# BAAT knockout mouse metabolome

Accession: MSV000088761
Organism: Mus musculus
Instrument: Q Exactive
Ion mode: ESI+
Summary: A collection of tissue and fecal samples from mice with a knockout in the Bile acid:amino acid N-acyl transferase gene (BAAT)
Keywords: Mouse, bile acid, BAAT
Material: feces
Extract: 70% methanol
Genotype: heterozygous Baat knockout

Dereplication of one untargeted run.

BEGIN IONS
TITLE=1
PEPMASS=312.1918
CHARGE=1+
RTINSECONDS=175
56.0497 25
70.0651 999 C4H8N+
84.0805 29
100.0755 83 C5H10NO+
116.0706 166 C5H10NO2+
197.1282 45 C10H17N2O2+
208.1776 20
213.1232 519 C10H17N2O3+ loss of C5H9NO
215.1389 35
275.7485 24
295.1647 58 C15H23N2O4+ loss of NH3
312.1924 136 C15H26N3O4+ precursor
END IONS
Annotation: C15H26N3O4+; most likely C15H25N3O4 as [M+H]+. No structure assigned. Likely class: Carboxylic acids and derivatives.
Structure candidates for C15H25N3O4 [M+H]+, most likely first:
NCCCCC(=O)N1CCCC1C(=O)N1CCCC1C(=O)O (in silico), p=0.16
Val-pro-pro, CC(C)C(N)C(=O)N1CCCC1C(=O)N1CCCC1C(=O)O, p=0.08
none of these, p=0.76

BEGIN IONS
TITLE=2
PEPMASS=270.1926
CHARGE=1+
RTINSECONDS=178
60.0557 49
69.0697 18
70.0651 80 C4H8N+
71.0491 19
72.0806 18
84.0807 16
85.0396 23
86.0964 112 C5H12N+
98.0599 260 C5H8NO+
110.0599 28
110.0714 17
112.0868 26
113.0341 18
113.1071 51 C6H13N2+
116.0700 21
138.1278 69 C9H16N+
141.1021 56 C7H13N2O+
155.0817 16
166.1228 52 C10H16NO+
182.1658 24
183.1493 345 C10H19N2O+ loss of C2H5N3O
184.1299 17
210.1601 26
211.1440 727 C11H19N2O2+ loss of CH5N3
253.1661 87 C12H21N4O2+ loss of NH3
270.1921 999 C12H24N5O2+ precursor
END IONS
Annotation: C12H24N5O2+; most likely C12H23N5O2 as [M+H]+. No structure assigned. Likely class: Carboxylic acids and derivatives.
Structure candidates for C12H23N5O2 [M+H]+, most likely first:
cyclo(L-Leu-Arg), CC(C)CC1NC(=O)C(CCCNC(=N)N)NC1=O, p=0.44
CCC(C)C1NC(=O)C(CCCNC(=N)N)NC1=O (in silico), p=0.07
none of these, p=0.49

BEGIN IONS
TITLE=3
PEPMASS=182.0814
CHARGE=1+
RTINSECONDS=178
52.0057 25
80.9451 27
94.0651 73 C6H8N+ loss of C3H4O3
108.0807 26 C7H10N+ loss of C2H2O3
110.0589 27
112.9667 36
113.9635 70
116.9660 102
119.0725 31
122.0598 107 C7H8NO+ loss of C2H4O2
134.0465 27
136.0392 29 C7H6NO2+ loss of C2H6O
136.0757 147 C8H10NO+ loss of CH2O2
137.0592 60 C8H9O2+ loss of CH3NO
139.9822 90
150.0551 95 C8H8NO2+ loss of CH4O
151.0634 33
164.0704 563 C9H10NO2+ loss of H2O
165.0788 259 C9H11NO2+•
167.0576 43
182.0811 999 C9H12NO3+ precursor
END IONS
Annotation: Composition C9H12NO3+; not identified further.

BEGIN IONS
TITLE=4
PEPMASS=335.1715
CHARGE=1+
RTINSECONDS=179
61.0733 21
70.0651 902 C4H8N+
72.0810 22
81.0446 154 C4H5N2+
84.0806 34
86.0962 24
95.0602 78 C5H7N2+
116.0709 136 C5H10NO2+
123.0552 999 C6H7N2O+
213.1232 474 C10H17N2O3+
220.1076 87 C11H14N3O2+
226.2220 31
232.2884 24
234.2049 27
255.7956 27
264.1877 26
335.1709 298 C16H23N4O4+ precursor
END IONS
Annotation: C16H23N4O4+; most likely C16H22N4O4 as [M+H]+. No structure assigned. Likely class: Carboxylic acids and derivatives.
Structure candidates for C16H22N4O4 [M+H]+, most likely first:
O=C(O)C1CCCN1C(=O)C1CCCN1C(=O)CCc1cnc[nH]1 (in silico), p=0.22
none of these, p=0.78

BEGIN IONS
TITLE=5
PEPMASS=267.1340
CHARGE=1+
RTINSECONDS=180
56.0497 152 C3H6N+
57.0336 28 C3H5O+
58.0653 33 C3H8N+
70.0653 20 C4H8N+
72.0806 154 C4H10N+
74.0600 999 C3H8NO+
84.0807 21 C5H10N+
91.0540 26 C7H7+ benzyl/tropylium
98.9840 60
103.0541 27
107.0491 22
120.0807 499 C8H10N+ phenylalanine immonium
137.0597 161 C8H9O2+
166.0861 336 C9H12NO2+ (piece *NC(Cc1ccccc1)C(=O)O)
179.0695 26
221.1282 74 C12H17N2O2+ loss of CH2O2
249.1227 55 C13H17N2O3+ loss of H2O
250.1430 102
267.1339 248 C13H19N2O4+ precursor
END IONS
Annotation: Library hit: H-Thr-Phe-OH; C13H18N2O4; [M+H]+; CC(O)C(N)C(=O)NC(Cc1ccccc1)C(=O)O. A positional isomer or stereoisomer could give the same spectrum. (Organic acids and derivatives > Carboxylic acids and derivatives)

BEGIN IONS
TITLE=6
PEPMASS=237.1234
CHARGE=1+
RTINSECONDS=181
53.0182 23
83.0690 20
95.0855 25
108.9951 21
120.0807 999 C8H10N+
131.0487 34
139.1711 23
142.0494 23
149.0594 27
166.0862 783 C9H12NO2+ loss of C3H5NO
166.8634 25
180.9357 22
191.1177 68 C11H15N2O+ loss of CH2O2
237.1241 155 C12H17N2O3+ precursor
END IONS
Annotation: C12H17N2O3+; most likely C12H16N2O3 as [M+H]+. No structure assigned. Likely class: Carboxylic acids and derivatives.
Structure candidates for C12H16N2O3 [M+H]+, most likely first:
Ala-phe, CC(N)C(=O)NC(Cc1ccccc1)C(=O)O, p=0.31
none of these, p=0.69

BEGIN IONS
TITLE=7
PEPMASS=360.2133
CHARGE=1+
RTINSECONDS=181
55.0545 120 C4H7+
70.0652 147 C4H8N+
72.0807 999 C4H10N+
74.0599 36
84.0443 63 C4H6NO+
84.0807 246 C5H10N+
86.0963 988 C5H12N+
86.9138 30
114.0660 53 C4H8N3O+
120.0806 78 C8H10N+
120.1585 31
129.1020 114 C6H13N2O+
130.0496 42 C5H8NO3+
148.0601 182 C5H10NO4+
177.1015 33
185.1647 486 C10H21N2O+
213.1597 386 C11H21N2O2+
261.1437 114 C11H21N2O5+ loss of C5H9NO
END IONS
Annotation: C16H30N3O6+; most likely C16H29N3O6 as [M+H]+. No structure assigned. Likely class: Polypeptides.
Structure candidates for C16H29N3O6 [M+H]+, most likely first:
Ile-Val-Glu, CCC(C)C(N)C(=O)NC(C(=O)NC(CCC(=O)O)C(=O)O)C(C)C, p=0.48
Leu-Val-Glu, CC(C)CC(N)C(=O)NC(C(=O)NC(CCC(=O)O)C(=O)O)C(C)C, p=0.06
Val-Ile-Glu, CCC(C)C(NC(=O)C(N)C(C)C)C(=O)NC(CCC(=O)O)C(=O)O, p=0.04
none of these, p=0.42

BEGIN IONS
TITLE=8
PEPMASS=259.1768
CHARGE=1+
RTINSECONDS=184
55.0545 126 C4H7+
56.0497 40 C3H6N+
57.0700 18
60.0557 21
67.0545 26 C5H7+
69.0699 42 C5H9+
70.0650 25 C4H8N+
72.0807 386 C4H10N+
73.0648 22 C4H9O+
81.0698 34 C6H9+
82.0650 93 C5H8N+
83.0490 22 C5H7O+
84.0807 334 C5H10N+
86.0963 35 C5H12N+
98.0598 26 C5H8NO+
100.0756 264 C5H10NO+
101.0597 83 C5H9O2+
116.0707 20
118.0861 71 C5H12NO2+
121.1010 37 C9H13+
130.0861 86 C6H12NO2+
139.1118 34 C9H15O+
142.0973 51 C6H12N3O+
144.0810 18
153.1386 70 C9H17N2+
154.1225 496 C9H16NO+
159.1256 18
160.1079 518 C6H14N3O2+ loss of C5H9NO
196.1699 39
199.1438 96 C10H19N2O2+ loss of CH4N2O
199.8892 17
200.1279 505 C10H18NO3+ loss of CH5N3
203.1274 67
225.9209 18
242.1491 22 C11H20N3O3+ loss of NH3
259.1761 999 C11H23N4O3+ precursor
END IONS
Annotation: C11H23N4O3+; most likely C11H22N4O3 as [M+H]+. No structure assigned. Likely class: Carboxylic acids and derivatives.
Structure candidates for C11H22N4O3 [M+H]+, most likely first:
CC(C)C(NC(=O)CCCCNC(=N)N)C(=O)O (in silico), p=0.18
5-[5-(diaminomethylideneamino)pentanoylamino]pentanoic acid, NC(N)=NCCCCC(=O)NCCCCC(=O)O, p=0.04
none of these, p=0.78

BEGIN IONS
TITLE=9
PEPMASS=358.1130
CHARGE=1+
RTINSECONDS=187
60.0445 206 C2H6NO+
70.0651 627 C4H8N+
79.0542 275 C6H7+
80.0491 150 C5H6N+
84.0444 218 C4H6NO+
84.0807 312 C5H10N+
86.0964 388 C5H12N+
95.0491 179 C6H7O+
96.0443 260 C5H6NO+
106.0651 353 C7H8N+
107.0491 201 C7H7O+
108.0445 235 C6H6NO+
110.0599 133 C6H8NO+
115.0391 155 C5H7O3+
116.0704 131 C5H10NO2+
122.0599 510 C7H8NO+
123.0440 132 C7H7O2+
129.1021 178
132.0441 273 C8H6NO+
134.0598 320 C8H8NO+
136.0393 816 C7H6NO2+
138.0549 289 C7H8NO2+
150.0550 614 C8H8NO2+
151.0388 714 C8H7O3+
152.0703 139 C8H10NO2+
160.0391 122 C9H6NO2+
178.0498 748 C9H8NO3+
179.0338 999 C9H7O4+
182.0447 946 C8H8NO4+
196.0605 641 C9H10NO4+
220.0599 200 C11H10NO4+
238.0708 510 C11H12NO5+
256.0808 141 C11H14NO6+
298.0919 355 C13H16NO7+ loss of C2H4O2
316.1019 178 C13H18NO8+ loss of C2H2O
358.1107 361 C15H20NO9+ precursor
END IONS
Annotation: Composition C15H20NO9+; not identified further. Likely class: Carboxylic acids and derivatives.

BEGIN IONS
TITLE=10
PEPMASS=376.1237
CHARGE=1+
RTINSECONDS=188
60.0445 244 C2H6NO+
70.0651 371 C4H8N+
79.0542 231 C6H7+
80.0494 142 C5H6N+
81.0334 238 C5H5O+
84.0444 246 C4H6NO+
84.0807 172 C5H10N+
85.0283 288 C4H5O2+
86.0964 181 C5H12N+
94.0652 154 C6H8N+
95.0491 146 C6H7O+
96.0443 207 C5H6NO+
98.0597 190 C5H8NO+
106.0651 232 C7H8N+
107.0490 163 C7H7O+
108.0443 149 C6H6NO+
122.0598 327 C7H8NO+
123.0439 159 C7H7O2+
132.0444 201 C8H6NO+
134.0602 259 C8H8NO+
136.0394 465 C7H6NO2+
138.0550 166 C7H8NO2+
150.0549 832 C8H8NO2+
151.0391 426 C8H7O3+
160.0392 182 C9H6NO2+
178.0497 739 C9H8NO3+
179.0340 701 C9H7O4+
182.0447 459 C8H8NO4+
196.0604 999 C9H10NO4+
197.0446 136 C9H9O5+
238.0705 585 C11H12NO5+
256.0812 325 C11H14NO6+
298.0920 306 C13H16NO7+ loss of C2H6O3
316.1023 589 C13H18NO8+ loss of C2H4O2
358.1115 195
376.1234 620 C15H22NO10+ precursor
END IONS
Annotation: Composition C15H22NO10+; not identified further.

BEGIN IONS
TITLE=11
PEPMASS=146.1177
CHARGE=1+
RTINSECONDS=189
86.0964 999 C5H12N+ loss of C2H4O2
100.0753 21
118.0651 125
128.0497 27
146.1172 28 C7H16NO2+ precursor
END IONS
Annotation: Composition C7H16NO2+; not identified further. Likely class: Carboxylic acids and derivatives.

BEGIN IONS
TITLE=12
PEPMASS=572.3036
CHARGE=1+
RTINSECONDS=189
56.0496 50 C3H6N+
60.0446 90 C2H6NO+
70.0651 999 C4H8N+
72.0809 30
82.0658 26
82.8799 24
83.0605 29
84.0443 559 C4H6NO+
84.0806 61 C5H10N+
86.0963 198 C5H12N+
91.0668 47
94.8811 26
101.0709 699 C4H9N2O+
115.0867 95 C5H11N2O+
121.9062 28
126.0547 32
129.0657 68 C5H9N2O2+
130.0500 153 C5H8NO3+
146.1031 27
147.0764 172 C5H11N2O3+
157.0973 212 C7H13N2O2+
167.0817 37
185.0919 85 C8H13N2O3+
196.1449 32
226.1185 104 C10H16N3O3+
227.9288 30
242.1489 44 C11H20N3O3+
260.1595 44 C11H22N3O4+
278.1180 28
313.1499 129
398.2391 46
408.9913 31
426.2360 135
485.2766 44
572.3036 338 C24H42N7O9+ precursor
END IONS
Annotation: C24H42N7O9+; most likely C24H41N7O9 as [M+H]+. No structure assigned. Likely class: Polypeptides.
